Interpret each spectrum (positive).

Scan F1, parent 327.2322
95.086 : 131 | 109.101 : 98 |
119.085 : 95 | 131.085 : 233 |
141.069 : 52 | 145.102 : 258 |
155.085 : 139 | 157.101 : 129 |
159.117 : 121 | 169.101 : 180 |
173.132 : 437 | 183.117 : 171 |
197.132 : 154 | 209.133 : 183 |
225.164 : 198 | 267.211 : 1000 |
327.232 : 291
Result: Main product ions: 267.211 C20H27+, 173.132 C13H17+, 145.102 C11H13+, 131.085 C10H11+. Composition C22H31O2+; not identified further. Estimated probability 1.00. It comes off at 809 s.

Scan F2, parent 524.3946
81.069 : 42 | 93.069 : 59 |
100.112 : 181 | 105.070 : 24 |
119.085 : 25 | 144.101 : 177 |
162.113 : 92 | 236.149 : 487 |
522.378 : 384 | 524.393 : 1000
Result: Fragment formulas: 236.149 C10H22NO5+, 100.112 C6H14N+. LDGTS 20:3, C30H53NO6, [M+H]+; lyso-DGTS or lyso-DGTA betaine lipid by its class-specific fragments. Double-bond position and branching are not determined. It comes off at 819 s.

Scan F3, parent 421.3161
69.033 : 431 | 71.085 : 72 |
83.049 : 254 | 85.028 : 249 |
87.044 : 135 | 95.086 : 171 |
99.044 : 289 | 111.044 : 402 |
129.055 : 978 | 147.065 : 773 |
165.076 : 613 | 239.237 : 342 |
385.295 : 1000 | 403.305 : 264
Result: Fragments: 385.295 C22H41O5+, 147.065 C6H11O4+, 129.055 C6H9O3+. C22H45O7+; most likely C22H44O7 as [M+H]+. No structure assigned. Likely class: Fatty Acyls. Estimated probability 0.99. It comes off at 826 s.
Chance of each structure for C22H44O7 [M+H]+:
- 2,3,4,5,6-pentahydroxyhexyl hexadecanoate, CCCCCCCCCCCCCCCC(=O)OCC(O)C(O)C(O)C(O)CO 29%
- CCCCCCCCCCCCCCCC(=O)OC(C(O)CO)C(O)C(O)CO 18%
- CCCCCCCCCCCCCCCC(=O)OC(CO)C(O)C(O)C(O)CO 5%
- not listed 48%

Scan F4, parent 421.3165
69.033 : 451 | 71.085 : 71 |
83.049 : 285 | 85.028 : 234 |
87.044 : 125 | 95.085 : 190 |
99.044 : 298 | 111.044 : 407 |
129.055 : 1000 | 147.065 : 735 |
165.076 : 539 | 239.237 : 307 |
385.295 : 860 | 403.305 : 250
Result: Main product ions: 385.295 C22H41O5+, 129.055 C6H9O3+. C22H45O7+; most likely C22H44O7 as [M+H]+. No structure assigned. Likely class: Fatty Acyls. Estimated probability 0.99. It comes off at 827 s.
Chance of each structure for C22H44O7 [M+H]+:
- 2,3,4,5,6-pentahydroxyhexyl hexadecanoate, CCCCCCCCCCCCCCCC(=O)OCC(O)C(O)C(O)C(O)CO 29%
- CCCCCCCCCCCCCCCC(=O)OC(C(O)CO)C(O)C(O)CO 18%
- CCCCCCCCCCCCCCCC(=O)OC(CO)C(O)C(O)C(O)CO 5%
- not listed 48%

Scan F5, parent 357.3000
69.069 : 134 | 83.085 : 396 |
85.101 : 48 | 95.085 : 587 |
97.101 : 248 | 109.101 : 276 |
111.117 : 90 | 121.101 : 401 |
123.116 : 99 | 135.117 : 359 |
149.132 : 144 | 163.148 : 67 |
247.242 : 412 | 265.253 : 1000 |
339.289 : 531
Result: Assigned ions: 339.289 C21H39O3+, 265.253 C18H33O+, 247.242 C18H31+, 121.101 C9H13+, 95.085 C7H11+, 83.085 C6H11+. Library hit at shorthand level: MG 18:1 | C21H40O4 | [M+H]+. It comes off at 835 s.

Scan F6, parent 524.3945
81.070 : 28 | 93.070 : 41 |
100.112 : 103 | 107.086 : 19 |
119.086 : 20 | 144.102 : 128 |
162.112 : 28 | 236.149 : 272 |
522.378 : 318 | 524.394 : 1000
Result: Fragment formulas: 236.149 C10H22NO5+, 144.102 C7H14NO2+, 100.112 C6H14N+. [M+H]+ of LDGTS 20:3, C30H53NO6 (rule-based lipid annotation). Double-bond position and branching are not determined. It comes off at 835 s.

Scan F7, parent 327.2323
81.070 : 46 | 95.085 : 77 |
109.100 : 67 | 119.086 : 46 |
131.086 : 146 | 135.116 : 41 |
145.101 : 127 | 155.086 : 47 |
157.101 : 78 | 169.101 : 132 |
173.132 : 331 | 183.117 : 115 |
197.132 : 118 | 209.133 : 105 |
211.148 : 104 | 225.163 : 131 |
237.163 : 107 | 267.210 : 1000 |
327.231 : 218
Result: Main product ions: 267.210 C20H27+, 225.163 C17H21+, 173.132 C13H17+, 169.101 C13H13+, 145.101 C11H13+, 131.086 C10H11+. Composition C22H31O2+; not identified further. Estimated probability 1.00. It comes off at 837 s.

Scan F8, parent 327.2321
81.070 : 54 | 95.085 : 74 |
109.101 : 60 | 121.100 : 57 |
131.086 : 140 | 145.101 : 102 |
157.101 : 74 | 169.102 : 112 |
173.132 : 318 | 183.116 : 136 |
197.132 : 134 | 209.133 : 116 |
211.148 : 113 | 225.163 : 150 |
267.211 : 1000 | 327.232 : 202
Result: Peaks explained: 267.211 C20H27+, 225.163 C17H21+, 197.132 C15H17+, 183.116 C14H15+, 173.132 C13H17+, 131.086 C10H11+. Composition C22H31O2+; not identified further. Estimated probability 1.00. It comes off at 838 s.

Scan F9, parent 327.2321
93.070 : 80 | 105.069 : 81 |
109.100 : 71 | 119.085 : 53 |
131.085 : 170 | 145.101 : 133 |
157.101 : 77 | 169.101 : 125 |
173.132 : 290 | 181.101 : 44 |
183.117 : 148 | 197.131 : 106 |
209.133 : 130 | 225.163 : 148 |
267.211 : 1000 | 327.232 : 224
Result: Main product ions: 267.211 C20H27+, 225.163 C17H21+, 183.117 C14H15+, 173.132 C13H17+, 145.101 C11H13+, 131.085 C10H11+. Composition C22H31O2+; not identified further. Estimated probability 1.00. It comes off at 840 s.

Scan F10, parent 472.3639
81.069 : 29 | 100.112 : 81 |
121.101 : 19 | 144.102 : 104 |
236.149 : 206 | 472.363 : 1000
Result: Fragments: 236.149 C10H22NO5+, 144.102 C7H14NO2+, 121.101 C9H13+, 100.112 C6H14N+, 81.069 C6H9+. lyso-DGTS or lyso-DGTA betaine lipid; LDGTS 16:1; C26H49NO6; [M+H]+. Double-bond position and branching are not determined. It comes off at 845 s.

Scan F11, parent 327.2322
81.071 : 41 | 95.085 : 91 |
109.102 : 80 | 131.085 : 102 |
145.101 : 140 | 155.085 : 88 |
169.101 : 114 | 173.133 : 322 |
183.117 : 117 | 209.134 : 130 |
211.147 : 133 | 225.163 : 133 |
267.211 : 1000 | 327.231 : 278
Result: Main product ions: 267.211 C20H27+, 173.133 C13H17+, 145.101 C11H13+. Composition C22H31O2+; not identified further. Estimated probability 1.00. It comes off at 854 s.

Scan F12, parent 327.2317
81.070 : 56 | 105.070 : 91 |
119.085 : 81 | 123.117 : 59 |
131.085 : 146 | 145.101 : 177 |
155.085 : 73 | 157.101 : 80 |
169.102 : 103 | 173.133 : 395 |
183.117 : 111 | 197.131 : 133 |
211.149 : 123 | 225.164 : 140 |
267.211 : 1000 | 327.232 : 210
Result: Fragments: 267.211 C20H27+, 173.133 C13H17+, 145.101 C11H13+, 131.085 C10H11+. Composition C22H31O2+; not identified further. Estimated probability 1.00. It comes off at 855 s.

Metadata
Organism or sample type: Lobophora
Acquired on: impact II
Preparation in this study: Organic extracts (MeOH; BuOH and EtOAc fractions of Dichothrix) analyzed by LC-MS/MS on a Bruker impact II.
Project: Sea Urchin Feeding studies
Keywords: cyanobacteria, algae, sea urchin, molassamide, dictyol B
